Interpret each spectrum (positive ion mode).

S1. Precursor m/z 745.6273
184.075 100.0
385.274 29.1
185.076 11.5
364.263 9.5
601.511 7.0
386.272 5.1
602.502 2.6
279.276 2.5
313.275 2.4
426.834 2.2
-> [M+H]+ of SM 37:1;O2, C42H85N2O6P. Estimated probability 0.92. RT 8.0 min.

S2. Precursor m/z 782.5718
184.075 100.0
599.501 15.2
723.494 13.3 (C39H73NaO8P+)
724.499 10.8
600.512 8.9
146.981 5.2 (C2H5NaO4P+)
185.082 4.8 (C9H13O4+)
780.553 4.6
656.100 4.1
577.513 4.0
662.896 3.6
-> Ion formula C42H82NNaO8P+; adduct and structure open. Likely class: Glycerophospholipids. Estimated probability 0.97. RT 6.6 min.

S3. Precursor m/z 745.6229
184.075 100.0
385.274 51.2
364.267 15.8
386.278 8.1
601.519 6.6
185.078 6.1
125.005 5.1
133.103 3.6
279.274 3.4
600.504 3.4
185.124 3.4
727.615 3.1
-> [M+H]+ of SM 37:1;O2, C42H85N2O6P. Estimated probability 0.92. RT 8.1 min.

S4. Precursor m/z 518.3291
146.984 100.0 (C4H4O4P+)
313.276 96.0
184.076 91.6 (C12H10NO+)
459.250 40.5 (C21H41NaO7P+)
104.109 32.9 (C5H14NO+)
86.099 24.4
314.282 18.7
518.325 14.6 (precursor)
460.254 13.6
95.087 8.2 (C7H11+)
257.248 7.1 (C16H33O2+)
125.002 6.9
81.071 6.5 (C6H9+)
239.243 6.1
71.087 4.9 (C5H11+)
337.276 4.8 (C21H37O3+)
166.067 4.3
83.089 4.2
502.325 4.1
109.103 3.9
240.102 3.5
71.075 3.5
-> Ion formula C24H50NNaO7P+; adduct and structure open. Likely class: Glycerophospholipids. Estimated probability 1.00. RT 6.4 min.

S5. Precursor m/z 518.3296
459.250 100.0 (C21H41NaO7P+)
104.109 67.6
146.985 27.4 (C4H4O4P+)
313.276 27.4
460.252 23.8
86.099 12.3
518.322 8.1 (precursor)
314.279 7.9
184.076 7.7 (C12H10NO+)
478.327 5.9
105.113 4.3
162.948 3.3
461.253 3.0
415.219 2.7
-> [M+Na]+ of LPC 16:0, C24H50NO7P. Estimated probability 0.96. RT 6.5 min.

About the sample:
Source: Homo sapiens
Mass spectrometer: maXis
Study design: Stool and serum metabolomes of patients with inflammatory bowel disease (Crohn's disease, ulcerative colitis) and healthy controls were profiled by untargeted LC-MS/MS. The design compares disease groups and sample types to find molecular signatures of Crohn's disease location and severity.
Clinical group: inflammatory bowel disease
Material: blood serum
Dataset: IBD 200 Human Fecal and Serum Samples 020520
